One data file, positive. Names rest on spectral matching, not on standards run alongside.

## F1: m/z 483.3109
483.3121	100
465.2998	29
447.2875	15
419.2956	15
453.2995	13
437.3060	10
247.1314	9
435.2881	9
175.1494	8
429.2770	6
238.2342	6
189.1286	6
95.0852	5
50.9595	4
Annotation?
Composition C30H43O5+; not identified further. RT = 5.1 min.
Peak assignments: 95.0852 = C7H11+; 189.1286 = C13H17O+; 419.2956 = C29H39O2+ loss of CH2O2 + H2O; 429.2770 = C30H37O2+ loss of 3 H2O; 435.2881 = C29H39O3+ loss of CH4O2; 437.3060 = C29H41O3+ loss of CH2O2; 447.2875 = C30H39O3+ loss of 2 H2O; 453.2995 = C29H41O4+ loss of CH2O; 465.2998 = C30H41O4+ loss of H2O; 483.3121 = precursor

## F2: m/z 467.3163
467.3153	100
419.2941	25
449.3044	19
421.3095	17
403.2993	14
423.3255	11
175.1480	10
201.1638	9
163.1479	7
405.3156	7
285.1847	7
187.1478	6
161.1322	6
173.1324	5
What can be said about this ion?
Composition C30H43O4+; not identified further. RT = 5.2 min.
Peak assignments: 161.1322 = C12H17+; 285.1847 = C19H25O2+; 403.2993 = C29H39O+ loss of CH2O2 + H2O; 405.3156 = C29H41O+ loss of CH2O3; 419.2941 = C29H39O2+ loss of CH4O2; 421.3095 = C29H41O2+ loss of CH2O2; 423.3255 = C29H43O2+ loss of CO2; 449.3044 = C30H41O3+ loss of H2O; 467.3153 = precursor

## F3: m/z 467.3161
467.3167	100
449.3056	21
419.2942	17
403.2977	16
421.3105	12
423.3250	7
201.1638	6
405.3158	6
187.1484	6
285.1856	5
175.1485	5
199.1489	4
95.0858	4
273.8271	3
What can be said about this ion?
Composition C30H43O4+; not identified further. RT = 5.1 min.
Peak assignments: 95.0858 = C7H11+; 199.1489 = C15H19+; 285.1856 = C19H25O2+; 405.3158 = C29H41O+ loss of CH2O3; 419.2942 = C29H39O2+ loss of CH4O2; 421.3105 = C29H41O2+ loss of CH2O2; 423.3250 = C29H43O2+ loss of CO2; 449.3056 = C30H41O3+ loss of H2O; 467.3167 = precursor

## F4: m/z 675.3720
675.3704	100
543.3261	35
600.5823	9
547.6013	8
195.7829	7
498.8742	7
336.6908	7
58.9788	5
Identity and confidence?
Unknown. RT = 5.2 min

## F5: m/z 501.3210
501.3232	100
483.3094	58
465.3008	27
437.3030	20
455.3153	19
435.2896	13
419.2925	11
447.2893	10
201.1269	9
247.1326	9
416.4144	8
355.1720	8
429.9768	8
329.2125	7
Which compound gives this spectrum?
Composition C30H45O6+; not identified further. RT = 5.1 min.
Peak assignments: 201.1269 = C14H17O+; 247.1326 = C15H19O3+; 329.2125 = C21H29O3+; 435.2896 = C29H39O3+ loss of CH6O3; 447.2893 = C30H39O3+ loss of 3 H2O; 455.3153 = C29H43O4+ loss of CH2O2; 465.3008 = C30H41O4+ loss of 2 H2O; 483.3094 = C30H43O5+ loss of H2O; 501.3232 = precursor

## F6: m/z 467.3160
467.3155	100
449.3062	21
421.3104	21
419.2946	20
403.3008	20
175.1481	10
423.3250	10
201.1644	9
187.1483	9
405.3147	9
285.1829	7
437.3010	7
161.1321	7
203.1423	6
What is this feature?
Composition C30H43O4+; not identified further. RT = 5.1 min.
Peak assignments: 161.1321 = C12H17+; 203.1423 = C14H19O+; 403.3008 = C29H39O+ loss of CH2O2 + H2O; 405.3147 = C29H41O+ loss of CH2O3; 419.2946 = C29H39O2+ loss of CH4O2; 421.3104 = C29H41O2+ loss of CH2O2; 423.3250 = C29H43O2+ loss of CO2; 449.3062 = C30H41O3+ loss of H2O; 467.3155 = precursor

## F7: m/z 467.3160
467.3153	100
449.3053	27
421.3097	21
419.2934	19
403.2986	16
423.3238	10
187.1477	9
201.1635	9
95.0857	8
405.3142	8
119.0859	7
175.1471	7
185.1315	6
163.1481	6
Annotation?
Composition C30H43O4+; not identified further. RT = 5.1 min.
Peak assignments: 95.0857 = C7H11+; 119.0859 = C9H11+; 403.2986 = C29H39O+ loss of CH2O2 + H2O; 405.3142 = C29H41O+ loss of CH2O3; 419.2934 = C29H39O2+ loss of CH4O2; 421.3097 = C29H41O2+ loss of CH2O2; 449.3053 = C30H41O3+ loss of H2O; 467.3153 = precursor

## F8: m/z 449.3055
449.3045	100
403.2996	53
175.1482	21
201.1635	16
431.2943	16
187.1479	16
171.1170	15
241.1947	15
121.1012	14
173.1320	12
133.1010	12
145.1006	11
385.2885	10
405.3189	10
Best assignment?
Composition C30H41O3+; not identified further. RT = 5.2 min.
Peak assignments: 121.1012 = C9H13+; 133.1010 = C10H13+; 145.1006 = C11H13+; 171.1170 = C13H15+; 241.1947 = C18H25+; 385.2885 = C29H37+ loss of CH2O2 + H2O; 403.2996 = C29H39O+ loss of CH2O2; 431.2943 = C30H39O2+ loss of H2O; 449.3045 = precursor

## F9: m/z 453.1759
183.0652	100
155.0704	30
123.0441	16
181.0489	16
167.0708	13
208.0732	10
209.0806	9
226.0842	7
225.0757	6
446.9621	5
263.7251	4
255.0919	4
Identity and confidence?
Composition C22H29O10+; not identified further. RT = 4.6 min.
Possible structures (probability): 4-(1,3-dioxolan-2-yl)-2,6-dimethoxyphenol, COc1cc(C2OCCO2)cc(OC)c1O as [2M+H]+ 30%; COC1=CC2(C=C(OC)C1=O)C(CO)C(c1cc(OC)c(O)c(OC)c1)OC2C(O)CO as [M+H]+ 7%; none of these 63%
Peak assignments: 123.0441 = C7H7O2+; 155.0704 = C8H11O3+; 167.0708 = C9H11O3+; 181.0489 = C9H9O4+; 183.0652 = C9H11O4+; 209.0806 = C11H13O4+; 225.0757 = C11H13O5+

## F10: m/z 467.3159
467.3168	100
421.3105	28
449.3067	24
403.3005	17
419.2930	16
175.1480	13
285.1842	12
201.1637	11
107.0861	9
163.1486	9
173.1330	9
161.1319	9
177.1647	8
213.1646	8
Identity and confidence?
Composition C30H43O4+; not identified further. RT = 5.1 min.
Peak assignments: 107.0861 = C8H11+; 161.1319 = C12H17+; 213.1646 = C16H21+; 285.1842 = C19H25O2+; 403.3005 = C29H39O+ loss of CH2O2 + H2O; 419.2930 = C29H39O2+ loss of CH4O2; 421.3105 = C29H41O2+ loss of CH2O2; 449.3067 = C30H41O3+ loss of H2O; 467.3168 = precursor

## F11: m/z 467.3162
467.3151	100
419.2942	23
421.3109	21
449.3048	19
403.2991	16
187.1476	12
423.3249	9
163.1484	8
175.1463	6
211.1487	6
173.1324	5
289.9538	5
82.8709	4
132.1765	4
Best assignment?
Composition C30H43O4+; not identified further. RT = 5.0 min.
Peak assignments: 211.1487 = C16H19+; 403.2991 = C29H39O+ loss of CH2O2 + H2O; 419.2942 = C29H39O2+ loss of CH4O2; 421.3109 = C29H41O2+ loss of CH2O2; 423.3249 = C29H43O2+ loss of CO2; 449.3048 = C30H41O3+ loss of H2O; 467.3151 = precursor

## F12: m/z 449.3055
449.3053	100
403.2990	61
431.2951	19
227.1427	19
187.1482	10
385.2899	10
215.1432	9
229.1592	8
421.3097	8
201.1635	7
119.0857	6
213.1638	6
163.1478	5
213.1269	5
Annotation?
Composition C30H41O3+; not identified further. RT = 5.2 min.
Peak assignments: 119.0857 = C9H11+; 213.1269 = C15H17O+; 213.1638 = C16H21+; 215.1432 = C15H19O+; 227.1427 = C16H19O+; 229.1592 = C16H21O+; 385.2899 = C29H37+ loss of CH2O2 + H2O; 403.2990 = C29H39O+ loss of CH2O2; 421.3097 = C29H41O2+ loss of CO; 431.2951 = C30H39O2+ loss of H2O; 449.3053 = precursor

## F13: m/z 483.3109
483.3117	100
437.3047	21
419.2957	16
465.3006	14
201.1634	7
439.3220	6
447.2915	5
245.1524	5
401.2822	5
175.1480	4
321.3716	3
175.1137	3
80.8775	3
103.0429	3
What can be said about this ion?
Composition C30H43O5+; not identified further. This ion alone may not settle the call. RT = 5.2 min.
Peak assignments: 401.2822 = C29H37O+ loss of CH6O4; 419.2957 = C29H39O2+ loss of CH2O2 + H2O; 437.3047 = C29H41O3+ loss of CH2O2; 439.3220 = C29H43O3+ loss of CO2; 447.2915 = C30H39O3+ loss of 2 H2O; 465.3006 = C30H41O4+ loss of H2O; 483.3117 = precursor

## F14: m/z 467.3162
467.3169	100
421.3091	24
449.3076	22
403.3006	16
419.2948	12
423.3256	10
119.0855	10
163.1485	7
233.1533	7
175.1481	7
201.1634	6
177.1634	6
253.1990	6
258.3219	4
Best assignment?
Composition C30H43O4+; not identified further. RT = 5.2 min.
Peak assignments: 119.0855 = C9H11+; 233.1533 = C15H21O2+; 403.3006 = C29H39O+ loss of CH2O2 + H2O; 419.2948 = C29H39O2+ loss of CH4O2; 421.3091 = C29H41O2+ loss of CH2O2; 423.3256 = C29H43O2+ loss of CO2; 449.3076 = C30H41O3+ loss of H2O; 467.3169 = precursor

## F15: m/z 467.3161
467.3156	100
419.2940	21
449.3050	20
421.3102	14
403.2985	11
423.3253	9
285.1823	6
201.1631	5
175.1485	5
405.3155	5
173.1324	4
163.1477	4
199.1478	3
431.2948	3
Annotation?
Composition C30H43O4+; not identified further. RT = 5.2 min.
Peak assignments: 199.1478 = C15H19+; 403.2985 = C29H39O+ loss of CH2O2 + H2O; 405.3155 = C29H41O+ loss of CH2O3; 419.2940 = C29H39O2+ loss of CH4O2; 421.3102 = C29H41O2+ loss of CH2O2; 423.3253 = C29H43O2+ loss of CO2; 431.2948 = C30H39O2+ loss of 2 H2O; 449.3050 = C30H41O3+ loss of H2O; 467.3156 = precursor

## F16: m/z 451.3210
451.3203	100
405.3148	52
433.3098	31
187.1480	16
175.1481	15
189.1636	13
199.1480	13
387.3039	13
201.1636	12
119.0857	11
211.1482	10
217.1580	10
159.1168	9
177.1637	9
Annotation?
C30H42O3, [M+H]+: Dysolenticin B or an isomer (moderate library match). CC(C)=CC1C=C(C2CCC3(C)C4=CCC5C(C)(C)C(=O)CCC5(C)C4CCC23C)C(=O)O1. Class: Lipids and lipid-like molecules / Prenol lipids. RT = 5.2 min.
Peak assignments: 119.0857 = C9H11+; 159.1168 = C12H15+; 199.1480 = C15H19+; 211.1482 = C16H19+; 217.1580 = C15H21O+; 387.3039 = C29H39+ loss of CH2O2 + H2O; 405.3148 = C29H41O+ loss of CH2O2; 433.3098 = C30H41O2+ loss of H2O; 451.3203 = precursor

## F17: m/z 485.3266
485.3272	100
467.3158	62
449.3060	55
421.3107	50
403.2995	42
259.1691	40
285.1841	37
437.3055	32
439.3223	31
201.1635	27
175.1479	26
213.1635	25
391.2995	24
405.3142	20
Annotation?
Composition C30H45O5+; not identified further. RT = 5.2 min.
Peak assignments: 213.1635 = C16H21+; 259.1691 = C17H23O2+; 285.1841 = C19H25O2+; 391.2995 = C28H39O+ loss of C2H6O4; 403.2995 = C29H39O+ loss of CH6O4; 405.3142 = C29H41O+ loss of CH4O4; 421.3107 = C29H41O2+ loss of CH2O2 + H2O; 437.3055 = C29H41O3+ loss of CH4O2; 439.3223 = C29H43O3+ loss of CH2O2; 449.3060 = C30H41O3+ loss of 2 H2O; 467.3158 = C30H43O4+ loss of H2O; 485.3272 = precursor

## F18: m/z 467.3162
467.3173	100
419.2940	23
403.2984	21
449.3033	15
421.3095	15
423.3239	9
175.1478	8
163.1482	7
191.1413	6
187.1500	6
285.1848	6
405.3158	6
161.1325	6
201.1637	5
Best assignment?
Composition C30H43O4+; not identified further. RT = 5.0 min.
Peak assignments: 161.1325 = C12H17+; 285.1848 = C19H25O2+; 403.2984 = C29H39O+ loss of CH2O2 + H2O; 405.3158 = C29H41O+ loss of CH2O3; 419.2940 = C29H39O2+ loss of CH4O2; 421.3095 = C29H41O2+ loss of CH2O2; 449.3033 = C30H41O3+ loss of H2O; 467.3173 = precursor

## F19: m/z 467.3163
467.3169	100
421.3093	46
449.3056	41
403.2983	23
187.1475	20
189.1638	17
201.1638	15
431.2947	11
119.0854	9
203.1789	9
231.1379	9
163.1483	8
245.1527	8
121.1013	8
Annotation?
Composition C30H43O4+; not identified further. RT = 5.2 min.
Peak assignments: 119.0854 = C9H11+; 121.1013 = C9H13+; 203.1789 = C15H23+; 231.1379 = C15H19O2+; 245.1527 = C16H21O2+; 403.2983 = C29H39O+ loss of CH2O2 + H2O; 421.3093 = C29H41O2+ loss of CH2O2; 431.2947 = C30H39O2+ loss of 2 H2O; 449.3056 = C30H41O3+ loss of H2O; 467.3169 = precursor

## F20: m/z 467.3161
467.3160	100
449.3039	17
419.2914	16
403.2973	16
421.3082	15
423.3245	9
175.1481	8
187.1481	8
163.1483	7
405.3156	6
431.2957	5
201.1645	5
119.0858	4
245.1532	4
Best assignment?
Composition C30H43O4+; not identified further. RT = 5.2 min.
Peak assignments: 119.0858 = C9H11+; 245.1532 = C16H21O2+; 405.3156 = C29H41O+ loss of CH2O3; 423.3245 = C29H43O2+ loss of CO2; 431.2957 = C30H39O2+ loss of 2 H2O; 449.3039 = C30H41O3+ loss of H2O; 467.3160 = precursor

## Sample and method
Source: Synsepalum dulcificum
Instrument: Orbitrap Fusion
Setting: botanical garden, adult live plants
Material: stem
Title: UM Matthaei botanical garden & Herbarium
